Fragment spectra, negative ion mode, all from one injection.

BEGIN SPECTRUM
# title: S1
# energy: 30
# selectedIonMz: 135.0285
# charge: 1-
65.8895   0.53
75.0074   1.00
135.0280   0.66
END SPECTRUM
Composition C4H7O5-; not identified further. Confidence 0.91. tR 1523 s.

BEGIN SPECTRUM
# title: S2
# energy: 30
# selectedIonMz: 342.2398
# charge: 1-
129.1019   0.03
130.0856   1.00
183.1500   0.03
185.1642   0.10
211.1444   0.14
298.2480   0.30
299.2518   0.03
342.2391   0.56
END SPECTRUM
Fragment formulas: 298.2480 C16H32N3O2-, 211.1444 C11H19N2O2-, 185.1642 C10H21N2O-, 130.0856 C6H12NO2-. Likely formula C17H33N3O4 ([M-H]-, ion C17H32N3O4-). Confidence 0.97. tR 549 s.

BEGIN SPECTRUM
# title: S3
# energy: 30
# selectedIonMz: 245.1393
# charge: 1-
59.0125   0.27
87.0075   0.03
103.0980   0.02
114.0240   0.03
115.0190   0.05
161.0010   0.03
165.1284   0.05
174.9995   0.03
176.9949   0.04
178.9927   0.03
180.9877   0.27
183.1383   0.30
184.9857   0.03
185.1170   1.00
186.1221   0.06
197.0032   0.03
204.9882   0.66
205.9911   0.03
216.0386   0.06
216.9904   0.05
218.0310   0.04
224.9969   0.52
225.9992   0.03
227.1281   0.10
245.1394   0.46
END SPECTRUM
Fragments: 227.1281 C12H19O4-, 185.1170 C10H17O3-, 183.1383 C11H19O2-, 59.0125 C2H3O2-. Composition C12H21O5-; not identified further. Confidence 1.00. tR 666 s.

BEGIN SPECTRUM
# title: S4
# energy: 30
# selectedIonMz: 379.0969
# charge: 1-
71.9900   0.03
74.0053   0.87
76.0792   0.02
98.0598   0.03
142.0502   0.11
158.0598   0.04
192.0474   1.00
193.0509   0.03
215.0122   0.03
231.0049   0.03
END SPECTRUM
Fragment formulas: 192.0474 C10H10NOS-, 158.0598 C10H8NO-, 142.0502 C6H8NO3-. Likely formula C17H20N2O6S ([M-H]-, ion C17H19N2O6S-). Confidence 0.99. tR 553 s.
Candidates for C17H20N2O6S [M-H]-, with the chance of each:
- 0.17 CC1(C)SC(C(NC(=O)Cc2ccccc2)C(=O)O)N(C=O)C1C(=O)O
- 0.12 CC1(C)SC2C(NC(=O)C(C(=O)O)c3ccccc3)C(O)N2C1C(=O)O
- 0.05 CC1(C)SC(C(C=O)NC(=O)C(C(=O)O)c2ccccc2)NC1C(=O)O
- 0.05 CC1(NC(=O)Cc2ccccc2)SC(C)(C)C(C(=O)O)(C(=O)O)N1C=O
- 0.61 none of these

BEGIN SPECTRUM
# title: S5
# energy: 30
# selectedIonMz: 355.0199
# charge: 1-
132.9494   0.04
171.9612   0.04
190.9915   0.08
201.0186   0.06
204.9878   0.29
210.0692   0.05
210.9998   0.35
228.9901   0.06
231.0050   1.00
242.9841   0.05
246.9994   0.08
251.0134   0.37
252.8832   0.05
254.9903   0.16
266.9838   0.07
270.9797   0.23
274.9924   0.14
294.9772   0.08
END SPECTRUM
Unassigned. tR 696 s.

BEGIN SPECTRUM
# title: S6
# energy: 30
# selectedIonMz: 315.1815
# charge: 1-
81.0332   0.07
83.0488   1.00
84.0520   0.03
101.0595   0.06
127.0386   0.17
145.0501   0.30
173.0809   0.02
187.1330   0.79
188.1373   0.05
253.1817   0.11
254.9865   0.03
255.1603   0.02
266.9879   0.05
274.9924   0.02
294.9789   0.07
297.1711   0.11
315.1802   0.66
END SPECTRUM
Fragment formulas: 187.1330 C10H19O3-, 83.0488 C5H7O-. Likely formula C16H28O6 ([M-H]-, ion C16H27O6-). Confidence 1.00. tR 829 s.
Candidates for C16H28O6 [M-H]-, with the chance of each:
- 0.15 O=C(O)CCCCCCCCCOC(=O)CCCCC(=O)O (in silico)
- 0.08 2-hydroxy-2-(9-hydroxynonyl)-1,3-dioxonane-4,9-dione, O=C1CCCCC(=O)OC(O)(CCCCCCCCCO)O1
- 0.03 2-hydroxy-2-(5-hydroxynonan-5-yl)-1,3-dioxonane-4,9-dione, CCCCC(O)(CCCC)C1(O)OC(=O)CCCCC(=O)O1
- 0.74 none of these

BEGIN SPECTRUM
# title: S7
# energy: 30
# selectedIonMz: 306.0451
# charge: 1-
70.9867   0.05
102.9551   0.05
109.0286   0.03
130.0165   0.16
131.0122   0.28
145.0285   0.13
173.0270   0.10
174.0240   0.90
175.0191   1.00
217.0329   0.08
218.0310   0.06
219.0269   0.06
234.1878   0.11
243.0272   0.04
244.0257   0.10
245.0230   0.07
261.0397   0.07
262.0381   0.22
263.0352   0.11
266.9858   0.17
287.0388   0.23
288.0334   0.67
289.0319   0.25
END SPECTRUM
No annotation. tR 1089 s.

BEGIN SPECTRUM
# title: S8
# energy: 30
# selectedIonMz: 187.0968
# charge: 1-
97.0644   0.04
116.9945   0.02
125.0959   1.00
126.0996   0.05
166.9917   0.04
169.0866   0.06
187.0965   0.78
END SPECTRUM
Main product ions: 169.0866 C9H13O3-, 125.0959 C8H13O-. Likely formula C9H16O4 ([M-H]-, ion C9H15O4-). Confidence 0.90. tR 601 s.
Candidates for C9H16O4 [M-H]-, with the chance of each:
- 0.32 Azelaic acid, O=C(O)CCCCCCCC(=O)O
- 0.03 Aspinonene, CC(O)C=CC(O)(CO)C1OC1C
- 0.65 none of these

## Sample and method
Source: Homo sapiens
Mass spectrometer: Agilent 6545 QTOF
Study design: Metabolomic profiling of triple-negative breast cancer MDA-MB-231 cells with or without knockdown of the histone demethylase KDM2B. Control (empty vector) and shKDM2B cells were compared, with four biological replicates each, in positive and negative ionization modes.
Strain: MDA-MB-231
Material: breast cancer cells
Genotype: control (empty vector)
Extract: 80% methanol
Sample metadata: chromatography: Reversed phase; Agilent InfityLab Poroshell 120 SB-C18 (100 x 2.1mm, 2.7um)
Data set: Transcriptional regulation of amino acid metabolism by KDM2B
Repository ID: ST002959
